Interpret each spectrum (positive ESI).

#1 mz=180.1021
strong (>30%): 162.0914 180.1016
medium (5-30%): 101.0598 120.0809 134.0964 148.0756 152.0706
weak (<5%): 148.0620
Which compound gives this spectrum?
Composition C10H14NO2+; not identified further. tR 1.5 min.
Assigned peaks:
180.1016 = precursor
162.0914 = C10H12NO+
152.0706 = C8H10NO2+
148.0756 = C9H10NO+
134.0964 = C9H12N+
120.0809 = C8H10N+
101.0598 = C5H9O2+

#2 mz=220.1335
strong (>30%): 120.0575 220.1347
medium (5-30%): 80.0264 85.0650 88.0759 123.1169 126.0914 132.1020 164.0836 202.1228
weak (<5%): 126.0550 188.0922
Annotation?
Composition C13H18NO2+; not identified further. tR 1.5 min.
Assigned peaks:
220.1347 = precursor
202.1228 = C13H16NO+
132.1020 = C6H14NO2+
126.0914 = C7H12NO+
126.0550 = C6H8NO2+
123.1169 = C9H15+
120.0575 = C8H8O+•
88.0759 = C4H10NO+
85.0650 = C5H9O+
80.0264 = C5H4O+•

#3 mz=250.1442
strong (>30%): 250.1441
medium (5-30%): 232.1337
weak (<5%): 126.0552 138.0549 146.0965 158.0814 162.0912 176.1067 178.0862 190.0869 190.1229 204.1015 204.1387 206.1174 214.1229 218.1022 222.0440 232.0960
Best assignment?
Composition C14H20NO3+; not identified further. tR 1.5 min.
Assigned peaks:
250.1441 = precursor
232.1337 = C14H18NO2+
214.1229 = C14H16NO+
206.1174 = C12H16NO2+
204.1387 = C13H18NO+
204.1015 = C12H14NO2+
190.1229 = C12H16NO+
190.0869 = C11H12NO2+
178.0862 = C10H12NO2+
176.1067 = C11H14NO+
162.0912 = C10H12NO+
158.0814 = C7H12NO3+
146.0965 = C10H12N+
138.0549 = C7H8NO2+
126.0552 = C6H8NO2+

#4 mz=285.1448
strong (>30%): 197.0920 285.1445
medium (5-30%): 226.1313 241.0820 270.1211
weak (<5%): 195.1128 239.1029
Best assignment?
[M+H]+ of Palythene (C13H20N2O5); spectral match. CC=CNC1=C(OC)C(=NCC(=O)O)CC(O)(CO)C1 The spectrum does not separate it from CCC=NC1=C(OC)C(=NCC(=O)O)CC(O)(CO)C1. (Organic acids and derivatives / Carboxylic acids and derivatives). tR 1.5 min.
Assigned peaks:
285.1445 = precursor
270.1211 = C12H18N2O5+•
241.0820 = C10H13N2O5+
239.1029 = C11H15N2O4+
226.1313 = C11H18N2O3+•
197.0920 = C9H13N2O3+
195.1128 = C10H15N2O2+

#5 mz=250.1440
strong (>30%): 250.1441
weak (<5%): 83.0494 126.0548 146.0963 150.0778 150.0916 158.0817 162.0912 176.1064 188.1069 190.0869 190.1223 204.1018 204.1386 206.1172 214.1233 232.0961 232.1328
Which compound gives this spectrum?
Composition C14H20NO3+; not identified further. tR 1.6 min.
Assigned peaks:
250.1441 = precursor
232.1328 = C14H18NO2+
214.1233 = C14H16NO+
206.1172 = C12H16NO2+
204.1386 = C13H18NO+
204.1018 = C12H14NO2+
190.1223 = C12H16NO+
190.0869 = C11H12NO2+
188.1069 = C12H14NO+
176.1064 = C11H14NO+
162.0912 = C10H12NO+
158.0817 = C7H12NO3+
150.0916 = C9H12NO+
146.0963 = C10H12N+
126.0548 = C6H8NO2+
83.0494 = C5H7O+

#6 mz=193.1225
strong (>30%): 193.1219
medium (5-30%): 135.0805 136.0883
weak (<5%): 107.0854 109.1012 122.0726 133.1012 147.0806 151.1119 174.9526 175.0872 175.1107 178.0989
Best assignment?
Composition C12H17O2+; not identified further. tR 1.6 min.
Assigned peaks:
193.1219 = precursor
151.1119 = C10H15O+
147.0806 = C10H11O+
136.0883 = C9H12O+•
135.0805 = C9H11O+
133.1012 = C10H13+
122.0726 = C8H10O+•
109.1012 = C8H13+
107.0854 = C8H11+

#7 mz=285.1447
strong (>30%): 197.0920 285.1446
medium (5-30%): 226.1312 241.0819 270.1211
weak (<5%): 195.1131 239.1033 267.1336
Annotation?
Putatively Palythene (C13H20N2O5, [M+H]+): CC=CNC1=C(OC)C(=NCC(=O)O)CC(O)(CO)C1 Ambiguous: CCC=NC1=C(OC)C(=NCC(=O)O)CC(O)(CO)C1 fits too. Belongs to Organic acids and derivatives / Carboxylic acids and derivatives. tR 1.7 min.
Assigned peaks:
285.1446 = precursor
270.1211 = C12H18N2O5+•
267.1336 = C13H19N2O4+
241.0819 = C10H13N2O5+
239.1033 = C11H15N2O4+
226.1312 = C11H18N2O3+•
197.0920 = C9H13N2O3+
195.1131 = C10H15N2O2+

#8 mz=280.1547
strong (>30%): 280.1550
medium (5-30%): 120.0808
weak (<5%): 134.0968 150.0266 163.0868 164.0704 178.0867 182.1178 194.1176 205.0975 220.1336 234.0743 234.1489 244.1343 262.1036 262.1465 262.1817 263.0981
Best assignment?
Composition C15H22NO4+; not identified further. tR 1.7 min.
Assigned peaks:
280.1550 = precursor
244.1343 = C15H18NO2+
234.1489 = C14H20NO2+
220.1336 = C13H18NO2+
194.1176 = C11H16NO2+
182.1178 = C10H16NO2+
178.0867 = C10H12NO2+
164.0704 = C9H10NO2+
134.0968 = C9H12N+
120.0808 = C8H10N+

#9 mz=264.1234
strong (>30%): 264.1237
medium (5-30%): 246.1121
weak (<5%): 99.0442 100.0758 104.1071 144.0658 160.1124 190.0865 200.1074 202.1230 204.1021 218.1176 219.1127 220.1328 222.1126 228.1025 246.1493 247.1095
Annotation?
Composition C14H18NO4+; not identified further. tR 1.7 min.
Assigned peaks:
264.1237 = precursor
246.1121 = C14H16NO3+
228.1025 = C14H14NO2+
222.1126 = C12H16NO3+
220.1328 = C13H18NO2+
218.1176 = C13H16NO2+
204.1021 = C12H14NO2+
202.1230 = C13H16NO+
200.1074 = C13H14NO+
190.0865 = C11H12NO2+
160.1124 = C11H14N+
144.0658 = C6H10NO3+
100.0758 = C5H10NO+
99.0442 = C5H7O2+

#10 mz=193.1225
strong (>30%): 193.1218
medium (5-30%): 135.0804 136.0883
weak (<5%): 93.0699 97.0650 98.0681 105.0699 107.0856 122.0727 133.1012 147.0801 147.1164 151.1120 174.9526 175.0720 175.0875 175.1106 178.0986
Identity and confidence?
Composition C12H17O2+; not identified further. tR 1.7 min.
Assigned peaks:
193.1218 = precursor
178.0986 = C11H14O2+•
151.1120 = C10H15O+
147.1164 = C11H15+
147.0801 = C10H11O+
136.0883 = C9H12O+•
135.0804 = C9H11O+
133.1012 = C10H13+
122.0727 = C8H10O+•
107.0856 = C8H11+
105.0699 = C8H9+
97.0650 = C6H9O+
93.0699 = C7H9+

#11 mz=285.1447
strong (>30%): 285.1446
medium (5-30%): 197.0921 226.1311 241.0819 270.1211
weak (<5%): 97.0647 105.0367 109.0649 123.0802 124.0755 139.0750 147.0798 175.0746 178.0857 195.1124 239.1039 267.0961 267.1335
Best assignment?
Likely formula C13H20N2O5 ([M+H]+, ion C13H21N2O5+). Likely class: Carboxylic acids and derivatives. tR 1.8 min.
Assigned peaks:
285.1446 = precursor
270.1211 = C12H18N2O5+•
267.1335 = C13H19N2O4+
241.0819 = C10H13N2O5+
226.1311 = C11H18N2O3+•
197.0921 = C9H13N2O3+
195.1124 = C10H15N2O2+
178.0857 = C10H12NO2+
175.0746 = C11H11O2+
147.0798 = C10H11O+
139.0750 = C8H11O2+
124.0755 = C7H10NO+
109.0649 = C7H9O+
97.0647 = C6H9O+
Chance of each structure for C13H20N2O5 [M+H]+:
Palythene, CC=CNC1=C(OC)C(=NCC(=O)O)CC(O)(CO)C1 0.45
something else 0.55

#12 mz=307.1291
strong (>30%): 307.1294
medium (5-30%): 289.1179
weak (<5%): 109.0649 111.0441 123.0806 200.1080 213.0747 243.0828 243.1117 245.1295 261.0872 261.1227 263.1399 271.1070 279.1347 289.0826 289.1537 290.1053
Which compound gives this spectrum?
Composition C15H19N2O5+; not identified further. tR 1.8 min.
Assigned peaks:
307.1294 = precursor
289.1179 = C15H17N2O4+
279.1347 = C14H19N2O4+
271.1070 = C15H15N2O3+
263.1399 = C14H19N2O3+
261.1227 = C14H17N2O3+
261.0872 = C13H13N2O4+
245.1295 = C14H17N2O2+
200.1080 = C13H14NO+
111.0441 = C6H7O2+
109.0649 = C7H9O+

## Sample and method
Source given for the study: environmental samples
Instrument: Q Exactive
Preparation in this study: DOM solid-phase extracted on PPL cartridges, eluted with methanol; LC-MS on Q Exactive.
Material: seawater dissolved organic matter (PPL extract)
Setting: water depth 2 m
Extract: PPL solid-phase extraction, methanol
Title: DOM - Patagonia Fjord
MassIVE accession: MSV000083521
